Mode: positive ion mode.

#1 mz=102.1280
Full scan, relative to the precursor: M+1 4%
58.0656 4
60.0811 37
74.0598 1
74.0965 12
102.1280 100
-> Ion formula C6H16N+; adduct and structure open. It comes off at 3.4 min. CE 30.
Fragment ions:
- 58.0656: C3H8N+ (loss of C3H8)
- 60.0811: C3H10N+ (loss of C3H6)
- 74.0965: C4H12N+ (loss of C2H4)
- 102.1280: precursor

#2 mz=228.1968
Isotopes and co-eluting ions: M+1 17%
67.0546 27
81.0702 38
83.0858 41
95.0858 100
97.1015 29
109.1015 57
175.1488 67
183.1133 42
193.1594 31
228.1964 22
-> Ion formula C13H26NO2+; adduct and structure open. It comes off at 3.4 min. CE 30.
Fragment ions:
- 67.0546: C5H7+ (loss of C8H19NO2)
- 81.0702: C6H9+ (loss of C7H17NO2)
- 83.0858: C6H11+ (loss of C7H15NO2)
- 95.0858: C7H11+ (loss of C6H15NO2)
- 97.1015: C7H13+ (loss of C6H13NO2)
- 109.1015: C8H13+ (loss of C5H13NO2)
- 175.1488: C13H19+ (loss of 2 H2O + NH3)
- 193.1594: C13H21O+ (loss of H2O + NH3)
- 228.1964: precursor

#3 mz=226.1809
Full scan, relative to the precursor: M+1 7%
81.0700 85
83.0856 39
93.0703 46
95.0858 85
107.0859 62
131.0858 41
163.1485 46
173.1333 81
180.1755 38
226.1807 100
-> Ion formula C13H24NO2+; adduct and structure open. It comes off at 3.4 min. CE 30.
Fragment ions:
- 81.0700: C6H9+ (loss of C7H15NO2)
- 83.0856: C6H11+ (loss of C7H13NO2)
- 93.0703: C7H9+ (loss of C6H15NO2)
- 95.0858: C7H11+ (loss of C6H13NO2)
- 107.0859: C8H11+ (loss of C5H13NO2)
- 131.0858: C10H11+ (loss of C3H13NO2)
- 163.1485: C12H19+ (loss of CH5NO2)
- 173.1333: C13H17+ (loss of 2 H2O + NH3)
- 180.1755: C12H22N+ (loss of CH2O2)
- 226.1807: precursor

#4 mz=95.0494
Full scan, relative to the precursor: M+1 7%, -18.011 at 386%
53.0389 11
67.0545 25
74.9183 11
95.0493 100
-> Ion formula C6H7O+; adduct and structure open. It comes off at 3.4 min. CE 30.
Fragment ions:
- 53.0389: C4H5+ (loss of C2H2O)
- 67.0545: C5H7+ (loss of CO)
- 95.0493: precursor
Possible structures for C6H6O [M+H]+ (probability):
- bicyclo[3.1.0]hex-1(5)-en-6-one, O=c1c2c1CCC2 6%
- 3-methylpenta-1,2,4-trien-1-one, C=CC(C)=C=C=O 5%
- 3-cyclopropylideneprop-2-enal, O=CC=C=C1CC1 4%
- not listed 85%

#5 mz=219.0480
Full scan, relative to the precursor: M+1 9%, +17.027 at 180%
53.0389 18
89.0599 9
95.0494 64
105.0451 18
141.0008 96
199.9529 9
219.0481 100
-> Ion formula C12H11O2S+; adduct and structure open. Likely class: Benzene and substituted derivatives. It comes off at 3.4 min. CE 30.
Fragment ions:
- 53.0389: C4H5+ (loss of C8H6O2S)
- 95.0494: C6H7O+ (loss of C6H4OS)
- 141.0008: C6H5O2S+ (loss of C6H6)
- 219.0481: precursor

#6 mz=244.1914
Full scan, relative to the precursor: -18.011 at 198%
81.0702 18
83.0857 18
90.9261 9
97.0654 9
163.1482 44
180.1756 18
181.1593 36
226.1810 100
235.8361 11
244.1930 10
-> Likely formula C13H25NO3 ([M+H]+, ion C13H26NO3+). It comes off at 3.4 min. CE 30.
Fragment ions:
- 81.0702: C6H9+ (loss of C7H17NO3)
- 83.0857: C6H11+ (loss of C7H15NO3)
- 97.0654: C6H9O+ (loss of C7H17NO2)
- 163.1482: C12H19+ (loss of CH7NO3)
- 180.1756: C12H22N+ (loss of CH2O2 + H2O)
- 181.1593: C12H21O+ (loss of CH5NO2)
- 226.1810: C13H24NO2+ (loss of H2O)
- 244.1930: precursor
Possible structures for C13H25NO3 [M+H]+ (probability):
- 12-formamidododecanoic acid, O=CNCCCCCCCCCCCC(=O)O 16%
- N-Undecanoylglycine, CCCCCCCCCCC(=O)NCC(=O)O 9%
- 13-amino-13-oxotridecanoic acid, NC(=O)CCCCCCCCCCCC(=O)O (in silico) 3%
- not listed 72%

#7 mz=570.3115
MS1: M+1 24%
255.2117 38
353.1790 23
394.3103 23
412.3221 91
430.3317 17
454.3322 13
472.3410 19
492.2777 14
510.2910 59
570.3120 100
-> Likely formula C29H47NO8S ([M+H]+, ion C29H48NO8S+). Likely class: Steroids and steroid derivatives. It comes off at 3.4 min. CE 30.
Fragment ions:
- 255.2117: C19H27+
- 353.1790: C19H29O4S+
- 394.3103: C27H40NO+ (loss of C2H8O7S)
- 412.3221: C27H42NO2+ (loss of C2H6O6S)
- 430.3317: C27H44NO3+ (loss of C2H4O5S)
- 492.2777: C27H42NO5S+ (loss of C2H6O3)
- 510.2910: C27H44NO6S+ (loss of C2H4O2)
- 570.3120: precursor

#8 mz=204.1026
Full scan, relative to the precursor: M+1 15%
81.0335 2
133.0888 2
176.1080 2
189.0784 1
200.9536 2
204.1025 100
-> Ion formula C12H14NO2+; adduct and structure open. It comes off at 3.4 min. CE 30.
Fragment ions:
- 81.0335: C5H5O+ (loss of C7H9NO)
- 176.1080: C11H14NO+ (loss of CO)
- 189.0784: C11H11NO2+•
- 204.1025: precursor
Possible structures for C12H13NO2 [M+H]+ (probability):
- 1,3,5,6-tetramethyl-2H-isoindole-4,7-dione, CC1=C(C)C(=O)c2c(C)[nH]c(C)c2C1=O 27%
- 6-methoxy-3,8-dimethyl-3H-quinolin-4-one, COc1cc(C)c2c(c1)C(=O)C(C)C=N2 3%
- not listed 70%

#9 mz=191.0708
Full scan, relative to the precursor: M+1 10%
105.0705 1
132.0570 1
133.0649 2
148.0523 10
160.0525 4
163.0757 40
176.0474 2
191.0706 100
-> Ion formula C11H11O3+; adduct and structure open. It comes off at 3.4 min. CE 30.
Fragment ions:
- 148.0523: C9H8O2+•
- 163.0757: C10H11O2+ (loss of CO)
- 191.0706: precursor

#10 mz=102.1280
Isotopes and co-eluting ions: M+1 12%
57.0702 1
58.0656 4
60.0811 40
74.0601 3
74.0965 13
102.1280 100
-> Ion formula C6H16N+; adduct and structure open. Likely class: Organonitrogen compounds. It comes off at 3.4 min. CE 30.
Fragment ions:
- 58.0656: C3H8N+ (loss of C3H8)
- 60.0811: C3H10N+ (loss of C3H6)
- 74.0965: C4H12N+ (loss of C2H4)
- 102.1280: precursor

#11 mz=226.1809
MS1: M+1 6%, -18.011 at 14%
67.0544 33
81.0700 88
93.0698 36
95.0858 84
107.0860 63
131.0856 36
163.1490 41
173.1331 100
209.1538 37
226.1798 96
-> Ion formula C13H24NO2+; adduct and structure open. It comes off at 3.4 min. CE 30.
Fragment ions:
- 67.0544: C5H7+ (loss of C8H17NO2)
- 81.0700: C6H9+ (loss of C7H15NO2)
- 93.0698: C7H9+ (loss of C6H15NO2)
- 95.0858: C7H11+ (loss of C6H13NO2)
- 107.0860: C8H11+ (loss of C5H13NO2)
- 131.0856: C10H11+ (loss of C3H13NO2)
- 163.1490: C12H19+ (loss of CH5NO2)
- 173.1331: C13H17+ (loss of 2 H2O + NH3)
- 209.1538: C13H21O2+ (loss of NH3)
- 226.1798: precursor

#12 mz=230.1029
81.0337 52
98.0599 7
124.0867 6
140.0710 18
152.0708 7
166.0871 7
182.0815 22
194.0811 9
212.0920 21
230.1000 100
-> Unassigned. It comes off at 3.4 min. CE 30.

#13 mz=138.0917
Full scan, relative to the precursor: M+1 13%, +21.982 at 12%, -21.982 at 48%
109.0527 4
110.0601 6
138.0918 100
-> Likely formula C8H11NO ([M+H]+, ion C8H12NO+). It comes off at 3.4 min. CE 30.
Fragment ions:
- 109.0527: C6H7NO+•
- 110.0601: C6H8NO+ (loss of C2H4)
- 138.0918: precursor
Possible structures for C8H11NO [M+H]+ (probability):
- p-phenetidine, CCOc1ccc(N)cc1 11%
- 4-(ethylamino)phenol, CCNc1ccc(O)cc1 5%
- 2-(ethylamino)phenol, CCNc1ccccc1O 3%
- not listed 81%

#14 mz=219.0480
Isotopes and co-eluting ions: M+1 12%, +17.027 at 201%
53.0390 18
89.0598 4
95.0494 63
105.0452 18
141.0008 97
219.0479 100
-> Likely formula C12H10O2S ([M+H]+, ion C12H11O2S+). It comes off at 3.4 min. CE 30.
Fragment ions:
- 53.0390: C4H5+ (loss of C8H6O2S)
- 95.0494: C6H7O+ (loss of C6H4OS)
- 141.0008: C6H5O2S+ (loss of C6H6)
- 219.0479: precursor
Possible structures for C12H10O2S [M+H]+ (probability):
- Diphenylsulfone, O=S(=O)(c1ccccc1)c1ccccc1 45%
- not listed 55%

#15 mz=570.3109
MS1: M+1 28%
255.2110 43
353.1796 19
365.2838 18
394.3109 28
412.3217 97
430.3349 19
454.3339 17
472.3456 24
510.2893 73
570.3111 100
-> Likely formula C29H47NO8S ([M+H]+, ion C29H48NO8S+). Likely class: Steroids and steroid derivatives. It comes off at 3.4 min. CE 30.
Fragment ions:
- 255.2110: C19H27+
- 353.1796: C19H29O4S+
- 365.2838: C26H37O+
- 394.3109: C27H40NO+ (loss of C2H8O7S)
- 412.3217: C27H42NO2+ (loss of C2H6O6S)
- 510.2893: C27H44NO6S+ (loss of C2H4O2)
- 570.3111: precursor

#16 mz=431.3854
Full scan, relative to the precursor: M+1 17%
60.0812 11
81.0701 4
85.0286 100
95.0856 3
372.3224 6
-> Unassigned. It comes off at 3.4 min. CE 30.

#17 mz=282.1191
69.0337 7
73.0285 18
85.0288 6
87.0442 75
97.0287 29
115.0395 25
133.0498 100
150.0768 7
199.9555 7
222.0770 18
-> Ion formula C10H20NO8+; adduct and structure open. It comes off at 3.5 min. CE 30.
Fragment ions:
- 69.0337: C4H5O+
- 73.0285: C3H5O2+
- 85.0288: C4H5O2+ (loss of C6H15NO6)
- 87.0442: C4H7O2+ (loss of C6H13NO6)
- 97.0287: C5H5O2+ (loss of C5H15NO6)
- 115.0395: C5H7O3+ (loss of C5H13NO5)
- 133.0498: C5H9O4+ (loss of C5H11NO4)
- 150.0768: C5H12NO4+ (loss of C5H8O4)

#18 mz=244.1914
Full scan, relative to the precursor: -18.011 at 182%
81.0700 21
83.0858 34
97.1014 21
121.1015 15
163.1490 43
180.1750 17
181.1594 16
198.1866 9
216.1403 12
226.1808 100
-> Likely formula C13H25NO3 ([M+H]+, ion C13H26NO3+). It comes off at 3.5 min. CE 30.
Fragment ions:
- 81.0700: C6H9+ (loss of C7H17NO3)
- 83.0858: C6H11+ (loss of C7H15NO3)
- 97.1014: C7H13+ (loss of C6H13NO3)
- 121.1015: C9H13+ (loss of C4H13NO3)
- 163.1490: C12H19+ (loss of CH7NO3)
- 180.1750: C12H22N+ (loss of CH2O2 + H2O)
- 181.1594: C12H21O+ (loss of CH5NO2)
- 198.1866: C12H24NO+ (loss of CH2O2)
- 226.1808: C13H24NO2+ (loss of H2O)
Possible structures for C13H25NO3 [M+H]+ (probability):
- 12-formamidododecanoic acid, O=CNCCCCCCCCCCCC(=O)O 16%
- N-Undecanoylglycine, CCCCCCCCCCC(=O)NCC(=O)O 9%
- 13-amino-13-oxotridecanoic acid, NC(=O)CCCCCCCCCCCC(=O)O (in silico) 3%
- not listed 72%

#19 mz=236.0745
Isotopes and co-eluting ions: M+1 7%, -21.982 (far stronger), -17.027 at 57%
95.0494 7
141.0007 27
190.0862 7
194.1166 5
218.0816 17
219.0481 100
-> Best structure, with high confidence: Diphenylsulfone, O=S(=O)(c1ccccc1)c1ccccc1 (C12H10O2S, [M+NH4]+). Likely class: Benzene and substituted derivatives. It comes off at 3.5 min. CE 30.
Fragment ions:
- 95.0494: C6H7O+ (loss of C6H7NOS)
- 141.0007: C6H5O2S+ (loss of C6H9N)
- 190.0862: C11H12NO2+ (loss of CH2S)
- 219.0481: C12H11O2S+ (loss of NH3)
Possible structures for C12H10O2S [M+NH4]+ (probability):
- Diphenylsulfone, O=S(=O)(c1ccccc1)c1ccccc1 94%
- not listed 6%

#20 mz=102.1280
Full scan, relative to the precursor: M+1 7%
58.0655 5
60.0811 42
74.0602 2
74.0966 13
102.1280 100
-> Ion formula C6H16N+; adduct and structure open. It comes off at 3.5 min. CE 30.
Fragment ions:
- 58.0655: C3H8N+ (loss of C3H8)
- 60.0811: C3H10N+ (loss of C3H6)
- 74.0966: C4H12N+ (loss of C2H4)
- 102.1280: precursor

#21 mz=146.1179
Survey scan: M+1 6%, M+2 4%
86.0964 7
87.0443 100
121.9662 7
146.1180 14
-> Ion formula C7H16NO2+; adduct and structure open. It comes off at 3.5 min. CE 30.
Fragment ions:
- 86.0964: C5H12N+ (loss of C2H4O2)
- 87.0443: C4H7O2+ (loss of C3H9N)
- 146.1180: precursor
Possible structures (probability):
- Acetylcholine, CC(=O)OCC[N+](C)(C)C as [M]+ 22%
- 2-[ethyl(methyl)amino]ethyl acetate, CCN(C)CCOC(C)=O as [M+H]+ 7%
- not listed 71%

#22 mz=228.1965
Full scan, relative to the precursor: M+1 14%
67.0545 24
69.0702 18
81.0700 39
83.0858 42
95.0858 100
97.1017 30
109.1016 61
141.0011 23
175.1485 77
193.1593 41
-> Ion formula C13H26NO2+; adduct and structure open. Likely class: Fatty Acyls. It comes off at 3.5 min. CE 30.
Fragment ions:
- 67.0545: C5H7+ (loss of C8H19NO2)
- 69.0702: C5H9+ (loss of C8H17NO2)
- 81.0700: C6H9+ (loss of C7H17NO2)
- 83.0858: C6H11+ (loss of C7H15NO2)
- 95.0858: C7H11+ (loss of C6H15NO2)
- 97.1017: C7H13+ (loss of C6H13NO2)
- 109.1016: C8H13+ (loss of C5H13NO2)
- 175.1485: C13H19+ (loss of 2 H2O + NH3)
- 193.1593: C13H21O+ (loss of H2O + NH3)

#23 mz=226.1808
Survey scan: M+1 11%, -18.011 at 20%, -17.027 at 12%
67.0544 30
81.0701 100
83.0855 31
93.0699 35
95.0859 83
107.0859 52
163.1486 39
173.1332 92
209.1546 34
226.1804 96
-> Ion formula C13H24NO2+; adduct and structure open. It comes off at 3.5 min. CE 30.
Fragment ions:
- 67.0544: C5H7+ (loss of C8H17NO2)
- 81.0701: C6H9+ (loss of C7H15NO2)
- 83.0855: C6H11+ (loss of C7H13NO2)
- 93.0699: C7H9+ (loss of C6H15NO2)
- 95.0859: C7H11+ (loss of C6H13NO2)
- 107.0859: C8H11+ (loss of C5H13NO2)
- 163.1486: C12H19+ (loss of CH5NO2)
- 173.1332: C13H17+ (loss of 2 H2O + NH3)
- 209.1546: C13H21O2+ (loss of NH3)
- 226.1804: precursor

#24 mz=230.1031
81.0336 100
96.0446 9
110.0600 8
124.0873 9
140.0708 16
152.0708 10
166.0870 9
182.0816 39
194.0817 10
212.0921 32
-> Tentative composition C10H16NO5+. It comes off at 3.5 min. CE 30.
Fragment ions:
- 81.0336: C5H5O+ (loss of C5H11NO4)
- 96.0446: C5H6NO+ (loss of C5H10O4)
- 110.0600: C6H8NO+ (loss of C4H8O4)
- 140.0708: C7H10NO2+ (loss of C3H6O3)
- 152.0708: C8H10NO2+ (loss of C2H6O3)
- 166.0870: C9H12NO2+ (loss of CH2O2 + H2O)
- 182.0816: C9H12NO3+ (loss of CH4O2)
- 194.0817: C10H12NO3+ (loss of 2 H2O)
- 212.0921: C10H14NO4+ (loss of H2O)
Possible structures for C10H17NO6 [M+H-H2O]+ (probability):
- C=CC(=O)N(C)C1C(O)OC(CO)C(O)C1O 10%
- CC(=O)N(C(C)=O)C1COC(CO)C(O)C1O (in silico) 5%
- not listed 85%

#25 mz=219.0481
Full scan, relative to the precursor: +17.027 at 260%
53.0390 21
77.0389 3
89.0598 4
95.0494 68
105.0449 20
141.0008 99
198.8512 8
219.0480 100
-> Likely formula C12H10O2S ([M+H]+, ion C12H11O2S+). It comes off at 3.5 min. CE 30.
Fragment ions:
- 53.0390: C4H5+ (loss of C8H6O2S)
- 95.0494: C6H7O+ (loss of C6H4OS)
- 141.0008: C6H5O2S+ (loss of C6H6)
- 219.0480: precursor
Possible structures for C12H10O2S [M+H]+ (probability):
- Diphenylsulfone, O=S(=O)(c1ccccc1)c1ccccc1 45%
- not listed 55%

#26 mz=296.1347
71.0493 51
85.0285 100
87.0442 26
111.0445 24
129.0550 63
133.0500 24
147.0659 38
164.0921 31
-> Ion formula C11H22NO8+; adduct and structure open. It comes off at 3.5 min. CE 30.
Fragment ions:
- 71.0493: C4H7O+
- 85.0285: C4H5O2+
- 87.0442: C4H7O2+
- 111.0445: C6H7O2+ (loss of C5H15NO6)
- 129.0550: C6H9O3+ (loss of C5H13NO5)
- 133.0500: C5H9O4+ (loss of C6H13NO4)
- 147.0659: C6H11O4+ (loss of C5H11NO4)
- 164.0921: C6H14NO4+ (loss of C5H8O4)

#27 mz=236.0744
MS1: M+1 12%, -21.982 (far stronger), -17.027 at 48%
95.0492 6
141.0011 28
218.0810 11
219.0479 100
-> Best structure, with high confidence: Diphenylsulfone, O=S(=O)(c1ccccc1)c1ccccc1 (C12H10O2S, [M+NH4]+). It comes off at 3.5 min. CE 30.
Fragment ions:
- 95.0492: C6H7O+ (loss of C6H7NOS)
- 141.0011: C6H5O2S+ (loss of C6H9N)
- 219.0479: C12H11O2S+ (loss of NH3)
Possible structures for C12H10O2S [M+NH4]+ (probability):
- Diphenylsulfone, O=S(=O)(c1ccccc1)c1ccccc1 95%
- not listed 5%

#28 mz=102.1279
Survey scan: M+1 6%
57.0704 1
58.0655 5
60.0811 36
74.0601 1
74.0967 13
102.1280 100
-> Ion formula C6H16N+; adduct and structure open. Likely class: Organonitrogen compounds. It comes off at 3.5 min. CE 30.
Fragment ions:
- 58.0655: C3H8N+ (loss of C3H8)
- 60.0811: C3H10N+ (loss of C3H6)
- 74.0967: C4H12N+ (loss of C2H4)
- 102.1280: precursor

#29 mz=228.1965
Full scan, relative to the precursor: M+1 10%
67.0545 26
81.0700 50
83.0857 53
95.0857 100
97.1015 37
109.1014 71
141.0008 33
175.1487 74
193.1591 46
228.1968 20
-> Ion formula C13H26NO2+; adduct and structure open. It comes off at 3.5 min. CE 30.
Fragment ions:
- 67.0545: C5H7+ (loss of C8H19NO2)
- 81.0700: C6H9+ (loss of C7H17NO2)
- 83.0857: C6H11+ (loss of C7H15NO2)
- 95.0857: C7H11+ (loss of C6H15NO2)
- 97.1015: C7H13+ (loss of C6H13NO2)
- 109.1014: C8H13+ (loss of C5H13NO2)
- 175.1487: C13H19+ (loss of 2 H2O + NH3)
- 193.1591: C13H21O+ (loss of H2O + NH3)
- 228.1968: precursor

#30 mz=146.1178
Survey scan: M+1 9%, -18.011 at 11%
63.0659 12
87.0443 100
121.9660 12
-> Ion formula C7H16NO2+; adduct and structure open. It comes off at 3.5 min. CE 30.
Fragment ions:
- 87.0443: C4H7O2+ (loss of C3H9N)

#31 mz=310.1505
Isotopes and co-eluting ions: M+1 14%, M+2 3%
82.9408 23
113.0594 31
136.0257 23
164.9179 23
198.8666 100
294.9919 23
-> Unassigned. It comes off at 3.6 min. CE 30.

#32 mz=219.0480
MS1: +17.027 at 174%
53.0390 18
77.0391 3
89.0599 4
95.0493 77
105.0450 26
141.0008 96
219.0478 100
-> Likely formula C12H10O2S ([M+H]+, ion C12H11O2S+). It comes off at 3.6 min. CE 30.
Fragment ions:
- 53.0390: C4H5+ (loss of C8H6O2S)
- 95.0493: C6H7O+ (loss of C6H4OS)
- 141.0008: C6H5O2S+ (loss of C6H6)
- 219.0478: precursor
Possible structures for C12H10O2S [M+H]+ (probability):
- Diphenylsulfone, O=S(=O)(c1ccccc1)c1ccccc1 45%
- not listed 55%

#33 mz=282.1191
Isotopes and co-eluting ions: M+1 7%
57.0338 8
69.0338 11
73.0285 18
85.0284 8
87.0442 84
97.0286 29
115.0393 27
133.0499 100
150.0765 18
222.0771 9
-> Ion formula C10H20NO8+; adduct and structure open. It comes off at 3.6 min. CE 30.
Fragment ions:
- 57.0338: C3H5O+
- 69.0338: C4H5O+
- 73.0285: C3H5O2+
- 85.0284: C4H5O2+ (loss of C6H15NO6)
- 87.0442: C4H7O2+ (loss of C6H13NO6)
- 97.0286: C5H5O2+ (loss of C5H15NO6)
- 115.0393: C5H7O3+ (loss of C5H13NO5)
- 133.0499: C5H9O4+ (loss of C5H11NO4)
- 150.0765: C5H12NO4+ (loss of C5H8O4)

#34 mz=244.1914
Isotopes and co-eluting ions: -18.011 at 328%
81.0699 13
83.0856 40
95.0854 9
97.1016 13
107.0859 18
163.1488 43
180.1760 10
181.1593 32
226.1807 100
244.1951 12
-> Likely formula C13H25NO3 ([M+H]+, ion C13H26NO3+). Likely class: Fatty Acyls. It comes off at 3.6 min. CE 30.
Fragment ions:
- 81.0699: C6H9+ (loss of C7H17NO3)
- 83.0856: C6H11+ (loss of C7H15NO3)
- 95.0854: C7H11+ (loss of C6H15NO3)
- 97.1016: C7H13+ (loss of C6H13NO3)
- 107.0859: C8H11+ (loss of C5H15NO3)
- 163.1488: C12H19+ (loss of CH7NO3)
- 180.1760: C12H22N+ (loss of CH2O2 + H2O)
- 181.1593: C12H21O+ (loss of CH5NO2)
- 226.1807: C13H24NO2+ (loss of H2O)
Possible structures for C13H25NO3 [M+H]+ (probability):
- 12-formamidododecanoic acid, O=CNCCCCCCCCCCCC(=O)O 16%
- N-Undecanoylglycine, CCCCCCCCCCC(=O)NCC(=O)O 9%
- 13-amino-13-oxotridecanoic acid, NC(=O)CCCCCCCCCCCC(=O)O (in silico) 3%
- not listed 72%

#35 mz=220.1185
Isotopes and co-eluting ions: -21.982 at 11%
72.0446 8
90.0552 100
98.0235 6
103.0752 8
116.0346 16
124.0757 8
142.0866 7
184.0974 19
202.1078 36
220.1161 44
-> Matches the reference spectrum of pantothenic acid. Formula C9H17NO5, ion [M+H]+, structure CC(C)(CO)C(O)C(=O)NCCC(=O)O. It comes off at 3.6 min. CE 30.
Fragment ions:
- 72.0446: C3H6NO+ (loss of C6H12O4)
- 90.0552: C3H8NO2+ (loss of C6H10O3)
- 98.0235: C4H4NO2+ (loss of C5H14O3)
- 103.0752: C5H11O2+ (loss of C4H7NO3)
- 116.0346: C4H6NO3+ (loss of C5H12O2)
- 124.0757: C7H10NO+ (loss of C2H8O4)
- 142.0866: C7H12NO2+ (loss of C2H6O3)
- 184.0974: C9H14NO3+ (loss of 2 H2O)
- 202.1078: C9H16NO4+ (loss of H2O)
- 220.1161: precursor

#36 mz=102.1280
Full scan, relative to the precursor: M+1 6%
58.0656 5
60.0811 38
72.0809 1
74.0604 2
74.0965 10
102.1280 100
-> Ion formula C6H16N+; adduct and structure open. It comes off at 3.6 min. CE 30.
Fragment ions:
- 58.0656: C3H8N+ (loss of C3H8)
- 60.0811: C3H10N+ (loss of C3H6)
- 74.0965: C4H12N+ (loss of C2H4)
- 102.1280: precursor

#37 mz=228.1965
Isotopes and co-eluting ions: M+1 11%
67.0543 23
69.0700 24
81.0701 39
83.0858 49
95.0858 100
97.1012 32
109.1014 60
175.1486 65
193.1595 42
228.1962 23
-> Ion formula C13H26NO2+; adduct and structure open. Likely class: Fatty Acyls. It comes off at 3.6 min. CE 30.
Fragment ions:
- 67.0543: C5H7+ (loss of C8H19NO2)
- 69.0700: C5H9+ (loss of C8H17NO2)
- 81.0701: C6H9+ (loss of C7H17NO2)
- 83.0858: C6H11+ (loss of C7H15NO2)
- 95.0858: C7H11+ (loss of C6H15NO2)
- 97.1012: C7H13+ (loss of C6H13NO2)
- 109.1014: C8H13+ (loss of C5H13NO2)
- 175.1486: C13H19+ (loss of 2 H2O + NH3)
- 193.1595: C13H21O+ (loss of H2O + NH3)
- 228.1962: precursor

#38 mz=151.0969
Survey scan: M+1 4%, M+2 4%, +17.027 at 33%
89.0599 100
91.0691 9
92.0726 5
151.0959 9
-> Likely formula C6H14O4 ([M+H]+, ion C6H15O4+). It comes off at 3.6 min. CE 30.
Fragment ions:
- 89.0599: C4H9O2+ (loss of C2H6O2)
- 151.0959: precursor
Possible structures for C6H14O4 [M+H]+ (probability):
- Triethylene glycol, OCCOCCOCCO 44%
- not listed 56%

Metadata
Species: Homo sapiens
Acquired on: Thermo Q Exactive Plus Orbitrap
Study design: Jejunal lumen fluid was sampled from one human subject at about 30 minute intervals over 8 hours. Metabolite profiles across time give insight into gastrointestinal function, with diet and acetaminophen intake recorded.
Time: time point 8
Method: HILIC, positive mode
Material: jejunum lumen supernatant
Run details: factor: Time point 8
Title: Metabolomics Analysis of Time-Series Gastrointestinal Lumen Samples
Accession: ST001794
